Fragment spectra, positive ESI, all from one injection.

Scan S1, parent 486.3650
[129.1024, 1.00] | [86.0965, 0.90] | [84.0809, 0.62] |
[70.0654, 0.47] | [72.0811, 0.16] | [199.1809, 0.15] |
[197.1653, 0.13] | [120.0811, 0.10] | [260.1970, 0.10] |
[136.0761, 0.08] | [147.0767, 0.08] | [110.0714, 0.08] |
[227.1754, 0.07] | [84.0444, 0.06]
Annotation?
Composition C24H48N5O5+; not identified further. (p = 0.99). RT = 154 s.
Fragment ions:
m/z 70.0654 C4H8N+
m/z 72.0811 C4H10N+
m/z 84.0444 C4H6NO+
m/z 84.0809 C5H10N+
m/z 86.0965 C5H12N+
m/z 110.0714 C5H8N3+
m/z 120.0811 C8H10N+
m/z 129.1024 C6H13N2O+
m/z 136.0761 C8H10NO+
m/z 147.0767 C5H11N2O3+
m/z 197.1653 C11H21N2O+
m/z 199.1809 C11H23N2O+
m/z 227.1754 C12H23N2O2+
m/z 260.1970 C12H26N3O3+

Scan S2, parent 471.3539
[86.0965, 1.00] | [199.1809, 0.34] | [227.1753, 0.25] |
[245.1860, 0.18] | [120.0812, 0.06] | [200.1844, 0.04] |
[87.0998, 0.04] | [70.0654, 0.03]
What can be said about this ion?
Composition C24H47N4O5+; not identified further. (p = 1.00). RT = 194 s.
Fragment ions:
m/z 86.0965 C5H12N+
m/z 120.0812 C8H10N+
m/z 199.1809 C11H23N2O+
m/z 227.1753 C12H23N2O2+
m/z 245.1860 C12H25N2O3+

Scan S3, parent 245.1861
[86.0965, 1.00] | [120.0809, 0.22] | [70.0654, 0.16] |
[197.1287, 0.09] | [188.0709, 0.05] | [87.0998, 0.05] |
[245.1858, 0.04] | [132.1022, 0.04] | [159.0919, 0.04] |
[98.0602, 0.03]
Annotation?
C12H25N2O3+; most likely C12H24N2O3 as [M+H]+. No structure assigned. Likely class: Carboxylic acids and derivatives. (p = 0.97). RT = 171 s.
Fragment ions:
m/z 70.0654 C4H8N+ loss of C8H17NO3
m/z 86.0965 C5H12N+ loss of C7H13NO3
m/z 120.0809 C8H10N+ loss of C4H15NO3
m/z 197.1287 C10H17N2O2+ loss of C2H8O
m/z 245.1858 C12H25N2O3+ precursor
Possible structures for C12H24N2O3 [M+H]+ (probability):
Isoleucylisoleucine, CCC(C)C(N)C(=O)NC(C(=O)O)C(C)CC: 0.08
H-Leu-Ile-OH, CCC(C)C(NC(=O)C(N)CC(C)C)C(=O)O: 0.06
Leucylleucine, CC(C)CC(N)C(=O)NC(CC(C)C)C(=O)O: 0.05
H-Ile-Leu-OH, CCC(C)C(N)C(=O)NC(CC(C)C)C(=O)O: 0.04
not listed: 0.77

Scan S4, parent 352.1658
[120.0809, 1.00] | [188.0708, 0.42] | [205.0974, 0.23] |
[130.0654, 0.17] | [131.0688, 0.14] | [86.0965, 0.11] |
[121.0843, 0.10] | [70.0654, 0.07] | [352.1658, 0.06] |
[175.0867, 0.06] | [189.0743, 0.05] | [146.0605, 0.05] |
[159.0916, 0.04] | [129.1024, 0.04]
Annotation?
H-phe-trp-oh, C20H21N3O3, [M+H]+, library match (level 2). SMILES NC(Cc1ccccc1)C(=O)NC(Cc1c[nH]c2ccccc12)C(=O)O. RT = 171 s.
Fragment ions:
m/z 70.0654 C4H8N+
m/z 86.0965 C5H12N+
m/z 120.0809 C8H10N+ phenylalanine immonium
m/z 129.1024 C6H13N2O+
m/z 130.0654 C9H8N+ indolylmethyl (quinolinium)
m/z 146.0605 C9H8NO+
m/z 159.0916 C10H11N2+ tryptophan immonium
m/z 175.0867 C10H11N2O+ loss of C10H11NO2
m/z 188.0708 C11H10NO2+ loss of C9H12N2O
m/z 205.0974 C11H13N2O2+ loss of C9H9NO
m/z 352.1658 C20H22N3O3+ precursor

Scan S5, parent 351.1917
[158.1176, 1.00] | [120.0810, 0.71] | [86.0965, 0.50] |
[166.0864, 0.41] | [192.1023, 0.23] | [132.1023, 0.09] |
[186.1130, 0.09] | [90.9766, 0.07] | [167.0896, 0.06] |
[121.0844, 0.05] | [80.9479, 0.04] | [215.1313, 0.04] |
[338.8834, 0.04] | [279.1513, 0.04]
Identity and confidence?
C18H27N2O5+; most likely C18H26N2O5 as [M+H]+. No structure assigned. (p = 0.98). RT = 202 s.
Fragment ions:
m/z 86.0965 C5H12N+
m/z 120.0810 C8H10N+
m/z 132.1023 C6H14NO2+
m/z 158.1176 C8H16NO2+ loss of C10H11NO3
m/z 166.0864 C9H12NO2+ loss of C9H15NO3
m/z 186.1130 C9H16NO3+ loss of C9H11NO2
m/z 192.1023 C11H14NO2+ loss of C7H13NO3
Possible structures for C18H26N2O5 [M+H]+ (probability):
CCC(C)C(NC(=O)C(C)O)C(=O)NC(Cc1ccccc1)C(=O)O (in silico): 0.15
CC(C)CC(NC(=O)C(C)O)C(=O)NC(Cc1ccccc1)C(=O)O (in silico): 0.03
not listed: 0.82

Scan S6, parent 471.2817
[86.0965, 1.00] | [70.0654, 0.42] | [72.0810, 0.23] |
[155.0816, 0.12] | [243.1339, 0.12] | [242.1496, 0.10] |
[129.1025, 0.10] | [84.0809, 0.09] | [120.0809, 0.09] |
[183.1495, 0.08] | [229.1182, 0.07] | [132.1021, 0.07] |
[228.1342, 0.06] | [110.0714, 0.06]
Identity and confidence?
Composition C22H39N4O7+; not identified further. (p = 0.98). RT = 167 s.
Fragment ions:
m/z 70.0654 C4H8N+
m/z 72.0810 C4H10N+
m/z 84.0809 C5H10N+
m/z 86.0965 C5H12N+
m/z 110.0714 C5H8N3+
m/z 120.0809 C8H10N+
m/z 129.1025 C6H13N2O+
m/z 132.1021 C6H14NO2+
m/z 155.0816 C7H11N2O2+
m/z 183.1495 C10H19N2O+
m/z 228.1342 C10H18N3O3+
m/z 229.1182 C10H17N2O4+
m/z 242.1496 C11H20N3O3+
m/z 243.1339 C11H19N2O4+

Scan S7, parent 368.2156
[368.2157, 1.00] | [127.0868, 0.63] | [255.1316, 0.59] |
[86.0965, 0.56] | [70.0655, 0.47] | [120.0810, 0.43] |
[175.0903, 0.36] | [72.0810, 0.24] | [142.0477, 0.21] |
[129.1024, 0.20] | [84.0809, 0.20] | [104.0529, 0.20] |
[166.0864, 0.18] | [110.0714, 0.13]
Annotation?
C16H31N3NaO5+; most likely C16H31N3O5 as [M+Na]+. No structure assigned. (p = 0.92). RT = 155 s.
Fragment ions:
m/z 70.0655 C4H8N+
m/z 72.0810 C4H10N+
m/z 84.0809 C5H10N+
m/z 86.0965 C5H12N+
m/z 110.0714 C5H8N3+
m/z 120.0810 C8H10N+
m/z 127.0868 C6H11N2O+
m/z 129.1024 C6H13N2O+
m/z 142.0477 C4H9NNaO3+
m/z 166.0864 C9H12NO2+
m/z 255.1316 C10H20N2NaO4+ loss of C6H11NO
m/z 368.2157 C16H31N3NaO5+ precursor

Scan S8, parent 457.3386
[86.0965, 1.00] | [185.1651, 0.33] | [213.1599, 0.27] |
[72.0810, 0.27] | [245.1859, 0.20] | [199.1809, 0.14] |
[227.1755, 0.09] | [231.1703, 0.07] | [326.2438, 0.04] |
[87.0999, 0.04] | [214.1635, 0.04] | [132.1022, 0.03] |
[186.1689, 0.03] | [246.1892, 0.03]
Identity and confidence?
C23H45N4O5+; most likely C23H44N4O5 as [M+H]+. No structure assigned. (p = 1.00). RT = 187 s.
Fragment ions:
m/z 72.0810 C4H10N+
m/z 86.0965 C5H12N+
m/z 185.1651 C10H21N2O+
m/z 199.1809 C11H23N2O+
m/z 213.1599 C11H21N2O2+
m/z 227.1755 C12H23N2O2+
m/z 231.1703 C11H23N2O3+
m/z 245.1859 C12H25N2O3+
m/z 326.2438 C17H32N3O3+ loss of C6H13NO2

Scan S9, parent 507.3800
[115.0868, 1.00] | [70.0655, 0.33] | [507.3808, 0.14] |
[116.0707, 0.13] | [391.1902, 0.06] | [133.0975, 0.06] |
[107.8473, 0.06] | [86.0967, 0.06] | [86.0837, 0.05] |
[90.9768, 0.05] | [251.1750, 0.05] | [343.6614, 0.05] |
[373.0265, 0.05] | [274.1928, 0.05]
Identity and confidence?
Composition C29H51N2O5+; not identified further. (p = 0.94). RT = 223 s.
Fragment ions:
m/z 70.0655 C4H8N+
m/z 86.0967 C5H12N+
m/z 115.0868 C5H11N2O+
m/z 116.0707 C5H10NO2+
m/z 133.0975 C5H13N2O2+
m/z 251.1750 C14H23N2O2+
m/z 507.3808 C29H51N2O5+ precursor

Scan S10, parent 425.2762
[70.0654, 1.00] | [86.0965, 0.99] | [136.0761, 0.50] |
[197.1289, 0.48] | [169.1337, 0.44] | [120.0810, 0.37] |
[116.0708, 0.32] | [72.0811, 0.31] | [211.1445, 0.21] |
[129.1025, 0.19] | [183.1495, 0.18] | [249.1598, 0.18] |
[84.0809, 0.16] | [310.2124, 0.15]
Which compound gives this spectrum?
C21H37N4O5+; most likely C21H36N4O5 as [M+H]+. No structure assigned. Likely class: Polypeptides. (p = 0.97). RT = 154 s.
Fragment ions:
m/z 70.0654 C4H8N+
m/z 72.0811 C4H10N+
m/z 84.0809 C5H10N+
m/z 86.0965 C5H12N+
m/z 116.0708 C5H10NO2+
m/z 120.0810 C8H10N+
m/z 129.1025 C6H13N2O+
m/z 136.0761 C8H10NO+
m/z 169.1337 C9H17N2O+
m/z 183.1495 C10H19N2O+
m/z 197.1289 C10H17N2O2+
m/z 211.1445 C11H19N2O2+
m/z 249.1598 C14H21N2O2+ loss of C7H16N2O3
m/z 310.2124 C16H28N3O3+ loss of C5H9NO2
Possible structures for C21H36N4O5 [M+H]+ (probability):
CCC(C)C(NC(=O)C1CCCN1C(=O)C(N)C(C)C)C(=O)N1CCCC1C(=O)O (in silico): 0.12
not listed: 0.88

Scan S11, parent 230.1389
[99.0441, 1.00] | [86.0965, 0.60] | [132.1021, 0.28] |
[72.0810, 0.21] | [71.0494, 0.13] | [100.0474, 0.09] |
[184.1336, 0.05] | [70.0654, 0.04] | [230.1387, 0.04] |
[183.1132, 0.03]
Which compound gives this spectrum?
C11H20NO4+; most likely C11H19NO4 as [M+H]+. No structure assigned. (p = 1.00). RT = 164 s.
Fragment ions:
m/z 71.0494 C4H7O+ loss of C7H13NO3
m/z 72.0810 C4H10N+ loss of C7H10O4
m/z 86.0965 C5H12N+ loss of C6H8O4
m/z 99.0441 C5H7O2+ loss of C6H13NO2
m/z 132.1021 C6H14NO2+ loss of C5H6O2
m/z 184.1336 C10H18NO2+ loss of CH2O2
m/z 230.1387 C11H20NO4+ precursor
Possible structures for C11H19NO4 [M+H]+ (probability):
4-methyl-2-(4-oxopentanoylamino)pentanoic acid, CC(=O)CCC(=O)NC(CC(C)C)C(=O)O: 0.24
3-methyl-2-(4-oxopentanoylamino)pentanoic acid, CCC(C)C(NC(=O)CCC(C)=O)C(=O)O (in silico): 0.03
not listed: 0.73

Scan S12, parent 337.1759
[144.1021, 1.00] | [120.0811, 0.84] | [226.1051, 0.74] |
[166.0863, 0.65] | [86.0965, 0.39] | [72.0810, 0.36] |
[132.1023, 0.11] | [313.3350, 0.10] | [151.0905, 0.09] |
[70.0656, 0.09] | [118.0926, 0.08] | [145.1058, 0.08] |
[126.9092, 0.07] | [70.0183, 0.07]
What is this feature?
C17H25N2O5+; most likely C17H24N2O5 as [M+H]+. No structure assigned. Likely class: Carboxylic acids and derivatives. (p = 0.93). RT = 187 s.
Fragment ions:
m/z 70.0656 C4H8N+
m/z 72.0810 C4H10N+
m/z 86.0965 C5H12N+
m/z 120.0811 C8H10N+
m/z 132.1023 C6H14NO2+
m/z 144.1021 C7H14NO2+ loss of C10H11NO3
m/z 166.0863 C9H12NO2+ loss of C8H13NO3
Possible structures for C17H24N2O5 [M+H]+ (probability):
CC(O)C(=O)NC(C(=O)NC(Cc1ccccc1)C(=O)O)C(C)C (in silico): 0.22
not listed: 0.78

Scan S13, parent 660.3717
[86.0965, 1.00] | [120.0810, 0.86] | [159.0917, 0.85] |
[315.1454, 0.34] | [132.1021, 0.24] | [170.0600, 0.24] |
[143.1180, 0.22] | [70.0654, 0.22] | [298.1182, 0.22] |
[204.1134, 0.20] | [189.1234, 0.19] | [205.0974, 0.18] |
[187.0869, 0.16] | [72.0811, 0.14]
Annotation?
C32H50N7O8+; most likely C32H49N7O8 as [M+H]+. No structure assigned. (p = 0.92). RT = 196 s.
Fragment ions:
m/z 70.0654 C4H8N+
m/z 72.0811 C4H10N+
m/z 86.0965 C5H12N+
m/z 120.0810 C8H10N+
m/z 132.1021 C6H14NO2+
m/z 143.1180 C7H15N2O+
m/z 159.0917 C10H11N2+
m/z 170.0600 C11H8NO+
m/z 187.0869 C11H11N2O+
m/z 189.1234 C8H17N2O3+
m/z 204.1134 C11H14N3O+
m/z 205.0974 C11H13N2O2+
m/z 298.1182 C16H16N3O3+

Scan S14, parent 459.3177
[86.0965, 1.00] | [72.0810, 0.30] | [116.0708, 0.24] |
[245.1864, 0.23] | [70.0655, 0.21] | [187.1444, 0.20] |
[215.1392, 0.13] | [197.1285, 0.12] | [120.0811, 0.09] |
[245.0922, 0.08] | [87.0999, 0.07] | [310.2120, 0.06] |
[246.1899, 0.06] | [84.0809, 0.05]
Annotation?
C22H43N4O6+; most likely C22H42N4O6 as [M+H]+. No structure assigned. (p = 0.93). RT = 182 s.
Fragment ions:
m/z 70.0655 C4H8N+
m/z 72.0810 C4H10N+
m/z 84.0809 C5H10N+
m/z 86.0965 C5H12N+
m/z 116.0708 C5H10NO2+
m/z 120.0811 C8H10N+
m/z 187.1444 C9H19N2O2+
m/z 197.1285 C10H17N2O2+
m/z 215.1392 C10H19N2O3+
m/z 245.0922 C13H13N2O3+
m/z 245.1864 C12H25N2O3+
m/z 310.2120 C16H28N3O3+ loss of C6H15NO3

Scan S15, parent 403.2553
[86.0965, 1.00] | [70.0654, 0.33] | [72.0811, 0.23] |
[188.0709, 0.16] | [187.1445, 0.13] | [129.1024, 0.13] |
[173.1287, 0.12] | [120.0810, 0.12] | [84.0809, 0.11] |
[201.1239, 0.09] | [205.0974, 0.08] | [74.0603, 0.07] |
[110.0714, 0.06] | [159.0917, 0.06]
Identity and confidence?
C18H35N4O6+; most likely C18H34N4O6 as [M+H]+. No structure assigned. (p = 0.92). RT = 156 s.
Fragment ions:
m/z 70.0654 C4H8N+
m/z 72.0811 C4H10N+
m/z 74.0603 C3H8NO+
m/z 84.0809 C5H10N+
m/z 86.0965 C5H12N+
m/z 110.0714 C5H8N3+
m/z 120.0810 C8H10N+
m/z 129.1024 C6H13N2O+
m/z 159.0917 C10H11N2+
m/z 173.1287 C8H17N2O2+
m/z 187.1445 C9H19N2O2+
m/z 188.0709 C11H10NO2+
m/z 201.1239 C9H17N2O3+
m/z 205.0974 C11H13N2O2+ loss of C7H22N2O4

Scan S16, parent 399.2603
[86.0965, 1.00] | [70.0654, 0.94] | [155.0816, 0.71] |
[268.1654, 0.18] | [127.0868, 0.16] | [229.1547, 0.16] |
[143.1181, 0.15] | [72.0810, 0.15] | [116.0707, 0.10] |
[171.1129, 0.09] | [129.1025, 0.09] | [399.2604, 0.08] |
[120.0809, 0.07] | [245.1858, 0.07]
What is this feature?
C19H35N4O5+; most likely C19H34N4O5 as [M+H]+. No structure assigned. Likely class: Polypeptides. (p = 1.00). RT = 160 s.
Fragment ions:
m/z 70.0654 C4H8N+
m/z 72.0810 C4H10N+
m/z 86.0965 C5H12N+
m/z 116.0707 C5H10NO2+
m/z 120.0809 C8H10N+
m/z 127.0868 C6H11N2O+
m/z 129.1025 C6H13N2O+
m/z 143.1181 C7H15N2O+
m/z 155.0816 C7H11N2O2+
m/z 171.1129 C8H15N2O2+
m/z 229.1547 C11H21N2O3+ loss of C8H14N2O2
m/z 245.1858 C12H25N2O3+ loss of C7H10N2O2
m/z 268.1654 C13H22N3O3+ loss of C6H13NO2
m/z 399.2604 C19H35N4O5+ precursor

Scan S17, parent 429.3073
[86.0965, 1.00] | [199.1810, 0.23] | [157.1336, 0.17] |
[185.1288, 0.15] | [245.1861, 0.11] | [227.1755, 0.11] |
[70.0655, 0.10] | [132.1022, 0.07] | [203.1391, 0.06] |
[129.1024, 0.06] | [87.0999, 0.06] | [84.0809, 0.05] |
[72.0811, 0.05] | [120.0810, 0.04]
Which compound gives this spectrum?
C21H41N4O5+; most likely C21H40N4O5 as [M+H]+. No structure assigned. Likely class: Polypeptides. (p = 0.99). RT = 177 s.
Fragment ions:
m/z 70.0655 C4H8N+
m/z 72.0811 C4H10N+
m/z 84.0809 C5H10N+
m/z 86.0965 C5H12N+
m/z 120.0810 C8H10N+
m/z 129.1024 C6H13N2O+
m/z 132.1022 C6H14NO2+
m/z 157.1336 C8H17N2O+
m/z 185.1288 C9H17N2O2+
m/z 199.1810 C11H23N2O+
m/z 203.1391 C9H19N2O3+
m/z 227.1755 C12H23N2O2+
m/z 245.1861 C12H25N2O3+ loss of C9H16N2O2

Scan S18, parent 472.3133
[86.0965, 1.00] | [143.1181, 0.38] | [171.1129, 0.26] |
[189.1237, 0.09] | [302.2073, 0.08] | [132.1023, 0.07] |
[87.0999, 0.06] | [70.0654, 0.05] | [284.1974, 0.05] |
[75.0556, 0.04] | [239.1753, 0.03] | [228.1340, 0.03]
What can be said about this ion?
C22H42N5O6+; most likely C22H41N5O6 as [M+H]+. No structure assigned. (p = 0.97). RT = 189 s.
Fragment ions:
m/z 70.0654 C4H8N+
m/z 86.0965 C5H12N+
m/z 132.1023 C6H14NO2+
m/z 143.1181 C7H15N2O+
m/z 171.1129 C8H15N2O2+
m/z 189.1237 C8H17N2O3+
m/z 284.1974 C14H26N3O3+ loss of C8H16N2O3
m/z 302.2073 C14H28N3O4+ loss of C8H14N2O2
Possible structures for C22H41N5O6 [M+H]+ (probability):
CC(C)CC(NC(=O)CNC(=O)C(CC(C)C)NC(=O)C(CC(C)C)NC(=O)CN)C(=O)O (in silico): 0.11
not listed: 0.89

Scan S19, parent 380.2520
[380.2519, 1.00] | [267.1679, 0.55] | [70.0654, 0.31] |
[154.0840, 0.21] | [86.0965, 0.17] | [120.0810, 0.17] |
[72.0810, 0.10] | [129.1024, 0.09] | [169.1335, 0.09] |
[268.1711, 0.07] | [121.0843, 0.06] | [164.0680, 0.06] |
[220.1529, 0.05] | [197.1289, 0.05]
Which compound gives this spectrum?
C18H35N3NaO4+; most likely C18H35N3O4 as [M+Na]+. No structure assigned. (p = 0.90). RT = 178 s.
Fragment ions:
m/z 70.0654 C4H8N+
m/z 72.0810 C4H10N+
m/z 86.0965 C5H12N+
m/z 120.0810 C8H10N+
m/z 129.1024 C6H13N2O+
m/z 154.0840 C6H13NNaO2+
m/z 164.0680 C7H11NNaO2+
m/z 169.1335 C9H17N2O+
m/z 197.1289 C10H17N2O2+ loss of C8H18NNaO2
m/z 267.1679 C12H24N2NaO3+ loss of C6H11NO
m/z 380.2519 C18H35N3NaO4+ precursor

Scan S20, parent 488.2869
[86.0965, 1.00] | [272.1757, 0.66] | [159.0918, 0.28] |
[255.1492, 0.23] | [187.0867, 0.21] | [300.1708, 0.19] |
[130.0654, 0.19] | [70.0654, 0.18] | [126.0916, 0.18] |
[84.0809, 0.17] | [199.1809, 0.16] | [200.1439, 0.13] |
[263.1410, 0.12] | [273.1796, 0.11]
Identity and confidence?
C25H38N5O5+; most likely C25H37N5O5 as [M+H]+. No structure assigned. Likely class: Polypeptides. (p = 0.96). RT = 187 s.
Fragment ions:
m/z 70.0654 C4H8N+
m/z 84.0809 C5H10N+
m/z 86.0965 C5H12N+
m/z 126.0916 C7H12NO+
m/z 130.0654 C9H8N+
m/z 159.0918 C10H11N2+
m/z 187.0867 C11H11N2O+
m/z 199.1809 C11H23N2O+
m/z 200.1439 C14H18N+
m/z 255.1492 C16H19N2O+
m/z 263.1410 C17H17N3+•
m/z 272.1757 C16H22N3O+
m/z 300.1708 C17H22N3O2+ loss of C8H16N2O3

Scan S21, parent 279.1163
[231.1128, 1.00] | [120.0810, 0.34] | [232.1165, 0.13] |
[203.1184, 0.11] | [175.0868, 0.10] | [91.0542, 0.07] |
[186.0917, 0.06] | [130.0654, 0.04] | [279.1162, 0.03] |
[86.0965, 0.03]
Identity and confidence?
C14H19N2O2S+; most likely C14H18N2O2S as [M+H]+. No structure assigned. Likely class: Carboxylic acids and derivatives. (p = 1.00). RT = 180 s.
Fragment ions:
m/z 91.0542 C7H7+ loss of C7H12N2O2S
m/z 120.0810 C8H10N+ loss of C6H9NO2S
m/z 130.0654 C9H8N+ loss of C5H11NO2S
m/z 175.0868 C10H11N2O+ loss of C4H8OS
m/z 186.0917 C12H12NO+ loss of C2H7NOS
m/z 203.1184 C12H15N2O+ loss of C2H4OS
m/z 231.1128 C13H15N2O2+ loss of CH4S
m/z 279.1162 C14H19N2O2S+ precursor
Possible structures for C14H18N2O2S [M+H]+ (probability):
3-benzyl-6-(2-methylsulfanylethyl)piperazine-2,5-dione, CSCCC1NC(=O)C(Cc2ccccc2)NC1=O (in silico): 0.16
not listed: 0.84

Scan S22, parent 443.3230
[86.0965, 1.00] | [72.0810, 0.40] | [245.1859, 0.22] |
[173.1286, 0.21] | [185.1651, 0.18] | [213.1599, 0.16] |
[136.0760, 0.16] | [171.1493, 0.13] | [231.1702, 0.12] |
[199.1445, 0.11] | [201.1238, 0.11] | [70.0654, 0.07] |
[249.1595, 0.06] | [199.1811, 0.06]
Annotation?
C22H43N4O5+; most likely C22H42N4O5 as [M+H]+. No structure assigned. (p = 0.98). RT = 178 s.
Fragment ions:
m/z 70.0654 C4H8N+
m/z 72.0810 C4H10N+
m/z 86.0965 C5H12N+
m/z 136.0760 C8H10NO+
m/z 171.1493 C9H19N2O+
m/z 173.1286 C8H17N2O2+
m/z 185.1651 C10H21N2O+
m/z 199.1445 C10H19N2O2+
m/z 199.1811 C11H23N2O+
m/z 201.1238 C9H17N2O3+
m/z 213.1599 C11H21N2O2+
m/z 231.1702 C11H23N2O3+
m/z 245.1859 C12H25N2O3+ loss of C10H18N2O2

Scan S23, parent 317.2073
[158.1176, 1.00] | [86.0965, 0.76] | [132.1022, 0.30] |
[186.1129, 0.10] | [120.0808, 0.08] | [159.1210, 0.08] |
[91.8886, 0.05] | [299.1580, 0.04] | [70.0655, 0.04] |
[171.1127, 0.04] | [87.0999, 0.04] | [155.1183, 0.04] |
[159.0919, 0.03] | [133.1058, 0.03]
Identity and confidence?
C15H29N2O5+; most likely C15H28N2O5 as [M+H]+. No structure assigned. Likely class: Carboxylic acids and derivatives. (p = 0.97). RT = 188 s.
Fragment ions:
m/z 86.0965 C5H12N+
m/z 120.0808 C8H10N+ loss of C7H19NO5
m/z 132.1022 C6H14NO2+ loss of C9H15NO3
m/z 158.1176 C8H16NO2+ loss of C7H13NO3
m/z 186.1129 C9H16NO3+ loss of C6H13NO2

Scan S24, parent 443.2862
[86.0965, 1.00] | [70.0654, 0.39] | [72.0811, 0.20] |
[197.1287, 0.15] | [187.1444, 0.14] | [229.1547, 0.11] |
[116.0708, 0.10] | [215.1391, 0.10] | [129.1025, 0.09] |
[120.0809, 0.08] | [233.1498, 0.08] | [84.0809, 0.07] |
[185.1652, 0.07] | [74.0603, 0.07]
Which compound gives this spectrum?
C21H39N4O6+; most likely C21H38N4O6 as [M+H]+. No structure assigned. (p = 0.98). RT = 165 s.
Fragment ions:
m/z 70.0654 C4H8N+
m/z 72.0811 C4H10N+
m/z 74.0603 C3H8NO+
m/z 84.0809 C5H10N+
m/z 86.0965 C5H12N+
m/z 116.0708 C5H10NO2+
m/z 120.0809 C8H10N+
m/z 129.1025 C6H13N2O+
m/z 185.1652 C10H21N2O+
m/z 187.1444 C9H19N2O2+
m/z 197.1287 C10H17N2O2+
m/z 215.1391 C10H19N2O3+
m/z 229.1547 C11H21N2O3+
m/z 233.1498 C10H21N2O4+

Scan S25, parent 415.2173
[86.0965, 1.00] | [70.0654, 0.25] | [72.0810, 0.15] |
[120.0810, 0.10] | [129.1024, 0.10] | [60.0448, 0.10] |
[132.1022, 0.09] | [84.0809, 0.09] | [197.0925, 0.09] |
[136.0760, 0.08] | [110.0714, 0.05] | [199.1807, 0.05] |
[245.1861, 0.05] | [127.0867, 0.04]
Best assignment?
C18H31N4O7+; most likely C18H30N4O7 as [M+H]+. No structure assigned. (p = 0.92). RT = 158 s.
Fragment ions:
m/z 60.0448 C2H6NO+
m/z 70.0654 C4H8N+
m/z 72.0810 C4H10N+
m/z 84.0809 C5H10N+
m/z 86.0965 C5H12N+
m/z 110.0714 C5H8N3+
m/z 120.0810 C8H10N+
m/z 127.0867 C6H11N2O+
m/z 129.1024 C6H13N2O+
m/z 132.1022 C6H14NO2+
m/z 136.0760 C8H10NO+
m/z 197.0925 C9H13N2O3+
m/z 199.1807 C11H23N2O+
m/z 245.1861 C12H25N2O3+ loss of C6H6N2O4

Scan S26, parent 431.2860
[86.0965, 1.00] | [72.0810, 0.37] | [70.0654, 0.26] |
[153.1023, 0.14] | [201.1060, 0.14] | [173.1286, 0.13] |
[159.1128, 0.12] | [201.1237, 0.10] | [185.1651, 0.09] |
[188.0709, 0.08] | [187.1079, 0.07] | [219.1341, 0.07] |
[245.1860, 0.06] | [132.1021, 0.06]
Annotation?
C20H39N4O6+; most likely C20H38N4O6 as [M+H]+. No structure assigned. Likely class: Polypeptides. (p = 0.94). RT = 167 s.
Fragment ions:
m/z 70.0654 C4H8N+
m/z 72.0810 C4H10N+
m/z 86.0965 C5H12N+
m/z 132.1021 C6H14NO2+
m/z 153.1023 C8H13N2O+
m/z 159.1128 C7H15N2O2+
m/z 173.1286 C8H17N2O2+
m/z 185.1651 C10H21N2O+
m/z 187.1079 C8H15N2O3+
m/z 188.0709 C11H10NO2+
m/z 201.1237 C9H17N2O3+
m/z 219.1341 C9H19N2O4+
m/z 245.1860 C12H25N2O3+ loss of C8H14N2O3

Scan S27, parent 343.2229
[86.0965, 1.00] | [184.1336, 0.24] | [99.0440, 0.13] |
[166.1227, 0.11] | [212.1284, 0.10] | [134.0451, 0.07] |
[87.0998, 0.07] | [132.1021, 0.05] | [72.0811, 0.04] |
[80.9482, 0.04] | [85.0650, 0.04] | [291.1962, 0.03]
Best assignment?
C17H31N2O5+; most likely C17H30N2O5 as [M+H]+. No structure assigned. (p = 0.96). RT = 206 s.
Fragment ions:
m/z 72.0811 C4H10N+
m/z 86.0965 C5H12N+
m/z 99.0440 C5H7O2+
m/z 132.1021 C6H14NO2+
m/z 134.0451 C4H8NO4+
m/z 166.1227 C10H16NO+ loss of C7H15NO4
m/z 184.1336 C10H18NO2+ loss of C7H13NO3
m/z 212.1284 C11H18NO3+ loss of C6H13NO2
Possible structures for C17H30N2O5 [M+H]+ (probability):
CC(=O)CCC(=O)NC(CC(C)C)C(=O)NC(CC(C)C)C(=O)O (in silico): 0.12
not listed: 0.88

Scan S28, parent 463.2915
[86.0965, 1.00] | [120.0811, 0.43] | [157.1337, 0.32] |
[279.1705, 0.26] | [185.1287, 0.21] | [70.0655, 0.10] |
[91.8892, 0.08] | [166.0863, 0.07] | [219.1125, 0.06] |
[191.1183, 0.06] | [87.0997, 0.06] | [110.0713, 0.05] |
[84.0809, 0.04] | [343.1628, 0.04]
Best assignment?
C24H39N4O5+; most likely C24H38N4O5 as [M+H]+. No structure assigned. Likely class: Polypeptides. (p = 0.96). RT = 188 s.
Fragment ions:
m/z 70.0655 C4H8N+
m/z 84.0809 C5H10N+
m/z 86.0965 C5H12N+
m/z 110.0713 C5H8N3+
m/z 120.0811 C8H10N+
m/z 157.1337 C8H17N2O+
m/z 166.0863 C9H12NO2+
m/z 185.1287 C9H17N2O2+
m/z 191.1183 C11H15N2O+
m/z 219.1125 C12H15N2O2+
m/z 279.1705 C15H23N2O3+ loss of C9H16N2O2

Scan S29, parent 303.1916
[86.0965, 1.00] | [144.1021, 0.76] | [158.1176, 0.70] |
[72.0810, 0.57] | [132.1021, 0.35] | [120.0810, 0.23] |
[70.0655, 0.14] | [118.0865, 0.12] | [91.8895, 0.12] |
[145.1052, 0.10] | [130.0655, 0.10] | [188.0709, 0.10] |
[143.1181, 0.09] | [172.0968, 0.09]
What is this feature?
C14H27N2O5+; most likely C14H26N2O5 as [M+H]+. No structure assigned. (p = 0.95). RT = 172 s.
Fragment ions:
m/z 70.0655 C4H8N+
m/z 72.0810 C4H10N+
m/z 86.0965 C5H12N+
m/z 118.0865 C5H12NO2+ loss of C9H15NO3
m/z 120.0810 C8H10N+ loss of C6H17NO5
m/z 130.0655 C9H8N+ loss of C5H19NO5
m/z 132.1021 C6H14NO2+ loss of C8H13NO3
m/z 143.1181 C7H15N2O+ loss of C7H12O4
m/z 144.1021 C7H14NO2+ loss of C7H13NO3
m/z 158.1176 C8H16NO2+ loss of C6H11NO3
m/z 172.0968 C8H14NO3+ loss of C6H13NO2

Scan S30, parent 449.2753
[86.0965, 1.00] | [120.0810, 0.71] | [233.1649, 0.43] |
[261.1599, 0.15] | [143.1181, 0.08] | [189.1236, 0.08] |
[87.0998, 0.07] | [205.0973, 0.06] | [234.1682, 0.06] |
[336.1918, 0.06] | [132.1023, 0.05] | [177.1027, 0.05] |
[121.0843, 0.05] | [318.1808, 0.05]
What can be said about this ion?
C23H37N4O5+; most likely C23H36N4O5 as [M+H]+. No structure assigned. Likely class: Polypeptides. (p = 0.98). RT = 191 s.
Fragment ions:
m/z 86.0965 C5H12N+
m/z 120.0810 C8H10N+
m/z 132.1023 C6H14NO2+
m/z 143.1181 C7H15N2O+
m/z 177.1027 C10H13N2O+
m/z 189.1236 C8H17N2O3+
m/z 205.0973 C11H13N2O2+
m/z 233.1649 C14H21N2O+
m/z 261.1599 C15H21N2O2+ loss of C8H16N2O3
m/z 318.1808 C17H24N3O3+ loss of C6H13NO2
m/z 336.1918 C17H26N3O4+ loss of C6H11NO

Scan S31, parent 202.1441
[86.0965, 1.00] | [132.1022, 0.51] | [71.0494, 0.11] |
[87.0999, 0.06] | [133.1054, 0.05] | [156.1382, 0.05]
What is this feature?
C10H20NO3+; most likely C10H19NO3 as [M+H]+. No structure assigned. Likely class: Carboxylic acids and derivatives. (p = 0.99). RT = 189 s.
Fragment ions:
m/z 71.0494 C4H7O+ loss of C6H13NO2
m/z 86.0965 C5H12N+ loss of C5H8O3
m/z 132.1022 C6H14NO2+ loss of C4H6O
m/z 156.1382 C9H18NO+ loss of CH2O2

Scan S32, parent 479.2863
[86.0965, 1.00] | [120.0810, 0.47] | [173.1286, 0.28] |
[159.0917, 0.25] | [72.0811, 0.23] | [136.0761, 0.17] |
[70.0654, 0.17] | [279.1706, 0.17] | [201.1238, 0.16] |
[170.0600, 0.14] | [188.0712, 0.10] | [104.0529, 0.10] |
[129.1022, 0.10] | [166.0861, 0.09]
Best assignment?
C24H39N4O6+; most likely C24H38N4O6 as [M+H]+. No structure assigned. Likely class: Polypeptides. (p = 0.94). RT = 180 s.
Fragment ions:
m/z 70.0654 C4H8N+
m/z 72.0811 C4H10N+
m/z 86.0965 C5H12N+
m/z 120.0810 C8H10N+
m/z 129.1022 C6H13N2O+
m/z 136.0761 C8H10NO+
m/z 159.0917 C10H11N2+
m/z 166.0861 C9H12NO2+
m/z 170.0600 C11H8NO+
m/z 173.1286 C8H17N2O2+
m/z 188.0712 C11H10NO2+
m/z 201.1238 C9H17N2O3+
m/z 279.1706 C15H23N2O3+

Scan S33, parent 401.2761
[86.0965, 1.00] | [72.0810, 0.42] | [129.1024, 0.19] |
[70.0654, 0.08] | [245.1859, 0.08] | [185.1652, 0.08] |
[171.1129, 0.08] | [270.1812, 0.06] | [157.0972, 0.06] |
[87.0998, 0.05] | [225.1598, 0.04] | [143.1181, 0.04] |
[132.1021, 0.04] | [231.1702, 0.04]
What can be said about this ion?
C19H37N4O5+; most likely C19H36N4O5 as [M+H]+. No structure assigned. Likely class: Polypeptides. (p = 0.99). RT = 164 s.
Fragment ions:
m/z 70.0654 C4H8N+
m/z 72.0810 C4H10N+
m/z 86.0965 C5H12N+
m/z 129.1024 C6H13N2O+
m/z 132.1021 C6H14NO2+
m/z 143.1181 C7H15N2O+
m/z 157.0972 C7H13N2O2+
m/z 171.1129 C8H15N2O2+
m/z 185.1652 C10H21N2O+
m/z 225.1598 C12H21N2O2+ loss of C7H16N2O3
m/z 245.1859 C12H25N2O3+ loss of C7H12N2O2
m/z 270.1812 C13H24N3O3+ loss of C6H13NO2

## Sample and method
Organism or sample type: Enterococcus faecium
Instrument: Q Exactive
Study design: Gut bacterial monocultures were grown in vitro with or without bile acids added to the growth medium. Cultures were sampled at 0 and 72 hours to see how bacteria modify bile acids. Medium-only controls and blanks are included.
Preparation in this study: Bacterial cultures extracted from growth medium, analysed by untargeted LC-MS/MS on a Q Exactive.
This injection: treatment: bile acids added; time: 72 h; strain: G000174395 | Enterococcus faecium TX1330; material: bacterial culture
Dataset: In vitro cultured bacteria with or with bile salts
